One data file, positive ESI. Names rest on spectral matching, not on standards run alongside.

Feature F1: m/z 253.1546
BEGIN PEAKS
• 253.154 = 100% = C13H21N2O3+ (precursor)
• 153.102 = 93% = C8H13N2O+
• 101.060 = 54% = C5H9O2+
• 135.092 = 32% = C8H11N2+
• 55.055 = 30% = C4H7+
• 195.114 = 28% = C10H15N2O2+
• 83.050 = 10% = C5H7O+
• 165.103 = 7% = C9H13N2O+
• 193.097 = 7% = C10H13N2O2+
• 109.028 = 6% = C6H5O2+
END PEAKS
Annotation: Ion formula C13H21N2O3+; adduct and structure open. Observed at 36 s.

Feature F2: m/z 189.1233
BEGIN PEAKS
• 86.097 = 100% = C5H12N+
• 132.102 = 61% = C6H14NO2+
• 143.118 = 38% = C7H15N2O+
• 72.081 = 26% = C4H10N+
• 171.150 = 18%
• 100.076 = 10% = C5H10NO+
• 173.083 = 6%
• 56.965 = 5%
• 74.061 = 5% = C3H8NO+
• 161.059 = 5%
END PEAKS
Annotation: Likely formula C8H16N2O3 ([M+H]+, ion C8H17N2O3+). Observed at 37 s.
Candidates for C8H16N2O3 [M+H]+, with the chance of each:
15% Gly-Ile, CCC(C)C(NC(=O)CN)C(=O)O
12% Gly-Leu, CC(C)CC(NC(=O)CN)C(=O)O
73% none of these

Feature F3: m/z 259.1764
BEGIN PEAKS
• 259.178 = 100% = C11H23N4O3+ (precursor)
• 158.093 = 37% = C6H12N3O2+
• 242.150 = 30% = C11H20N3O3+
• 175.119 = 27% = C6H15N4O2+
• 101.060 = 26% = C5H9O2+
• 70.066 = 14% = C4H8N+
• 200.129 = 13% = C10H18NO3+
• 86.097 = 11% = C5H12N+
• 84.081 = 9% = C5H10N+
• 116.071 = 9% = C5H10NO2+
END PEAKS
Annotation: Likely formula C11H22N4O3 ([M+H]+, ion C11H23N4O3+). Class: Carboxylic acids and derivatives. Observed at 37 s.

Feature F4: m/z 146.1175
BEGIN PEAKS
• 72.081 = 100% = C4H10N+
• 128.951 = 78%
• 86.097 = 61% = C5H12N+
• 112.112 = 33%
• 100.112 = 22% = C6H14N+
• 146.118 = 21% = C7H16NO2+ (precursor)
• 88.969 = 20%
• 129.139 = 15%
• 84.081 = 13% = C5H10N+
• 55.935 = 10%
END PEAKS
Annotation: Ion formula C7H16NO2+; adduct and structure open. Observed at 43 s.

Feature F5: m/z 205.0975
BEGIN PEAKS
• 188.071 = 100% = C11H10NO2+
• 146.060 = 88% = C9H8NO+
• 205.098 = 30% = C11H13N2O2+ (precursor)
• 120.081 = 9%
• 144.082 = 8% = C10H10N+
• 170.061 = 6% = C11H8NO+
• 132.081 = 6% = C9H10N+
• 164.793 = 6%
• 118.065 = 6% = C8H8N+
• 62.940 = 5%
END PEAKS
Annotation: Putatively Tryptophan (C11H12N2O2, [M+H]+): NC(Cc1c[nH]c2ccccc12)C(=O)O The spectrum does not separate it from O=C(O)CNCc1c[nH]c2ccccc12. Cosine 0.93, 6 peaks. Observed at 50 s.

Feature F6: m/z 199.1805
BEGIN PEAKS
• 74.097 = 100% = C4H12N+
• 100.076 = 51% = C5H10NO+
• 199.181 = 35% = C11H23N2O+ (precursor)
• 128.951 = 22%
• 180.113 = 13%
• 154.087 = 12%
• 146.961 = 11%
• 139.123 = 8% = C8H15N2+
• 104.870 = 7%
• 135.945 = 6%
END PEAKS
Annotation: Likely formula C11H22N2O ([M+H]+, ion C11H23N2O+). Class: Organic carbonic acids and derivatives. Observed at 53 s.
Candidates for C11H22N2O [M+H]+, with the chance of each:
18% 3-cyclohexyl-1,1-diethylurea, CCN(CC)C(=O)NC1CCCCC1
82% none of these

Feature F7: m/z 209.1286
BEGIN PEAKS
• 209.129 = 100% = C11H17N2O2+ (precursor)
• 192.102 = 72% = C11H14NO2+
• 191.118 = 63% = C11H15N2O+
• 164.107 = 42% = C10H14NO+
• 181.133 = 8% = C10H17N2O+
• 163.123 = 8% = C10H15N2+
• 149.108 = 8% = C9H13N2+
• 149.060 = 8% = C9H9O2+
• 84.960 = 6%
• 193.104 = 4%
END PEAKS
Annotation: Ion formula C11H17N2O2+; adduct and structure open. Observed at 53 s.

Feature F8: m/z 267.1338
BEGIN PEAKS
• 167.082 = 100% = C8H11N2O2+
• 267.134 = 97% = C13H19N2O4+ (precursor)
• 74.060 = 38% = C3H8NO+
• 101.060 = 27% = C5H9O2+
• 166.087 = 26% = C9H12NO2+
• 120.081 = 21% = C8H10N+
• 55.055 = 18% = C4H7+
• 84.960 = 15%
• 125.071 = 14% = C6H9N2O+
• 192.911 = 13%
END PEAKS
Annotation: Likely formula C13H18N2O4 ([M+H]+, ion C13H19N2O4+). Observed at 54 s.
Candidates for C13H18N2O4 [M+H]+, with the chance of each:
30% H-Thr-Phe-OH, CC(O)C(N)C(=O)NC(Cc1ccccc1)C(=O)O
70% none of these

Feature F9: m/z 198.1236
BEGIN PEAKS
• 198.125 = 100% = C9H16N3O2+ (precursor)
• 180.113 = 77% = C9H14N3O+
• 74.097 = 28% = C4H12N+
• 100.075 = 10% = C5H10NO+
• 152.107 = 9%
• 115.964 = 7%
• 83.061 = 6% = C4H7N2+
• 182.995 = 6%
• 83.008 = 5%
END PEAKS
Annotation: Likely formula C9H15N3O2 ([M+H]+, ion C9H16N3O2+). Observed at 56 s.
Candidates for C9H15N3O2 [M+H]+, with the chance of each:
13% O=C(O)CCCNCCc1cnc[nH]1 (in silico)
3% CC(CC(=O)O)NCCc1c[nH]cn1
84% none of these

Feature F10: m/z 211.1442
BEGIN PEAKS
• 211.145 = 100% = C11H19N2O2+ (precursor)
• 193.134 = 55% = C11H17N2O+
• 151.123 = 48% = C9H15N2+
• 193.929 = 7%
• 111.092 = 6% = C6H11N2+
• 64.978 = 4%
END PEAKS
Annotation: Likely formula C11H18N2O2 ([M+H]+, ion C11H19N2O2+). Observed at 62 s.

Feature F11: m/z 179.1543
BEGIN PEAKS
• 109.076 = 100% = C6H9N2+
• 179.154 = 100% = C11H19N2+ (precursor)
• 155.975 = 39%
• 119.049 = 27%
• 123.092 = 26% = C7H11N2+
• 113.964 = 13%
• 71.086 = 11% = C5H11+
• 135.091 = 10% = C8H11N2+
• 91.054 = 10% = C7H7+
• 56.965 = 10%
END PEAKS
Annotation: Ion formula C11H19N2+; adduct and structure open. Observed at 66 s.

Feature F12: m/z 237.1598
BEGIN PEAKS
• 237.160 = 100% = C13H21N2O2+ (precursor)
• 137.108 = 87% = C8H13N2+
• 101.060 = 57% = C5H9O2+
• 55.055 = 27% = C4H7+
• 83.049 = 8% = C5H7O+
• 120.081 = 5% = C8H10N+
• 90.977 = 4%
• 208.061 = 4%
• 155.814 = 4%
• 185.876 = 4%
END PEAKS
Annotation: Ion formula C13H21N2O2+; adduct and structure open. Observed at 77 s.

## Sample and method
Source: Rattus norvegicus
Acquired on: Q Exactive
Preparation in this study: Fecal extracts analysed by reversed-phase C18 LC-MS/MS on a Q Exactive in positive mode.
Setting: normal light-dark cycle
Material: feces
Treatment: prebiotic diet
Project: ONR Primary - Rat - fecal
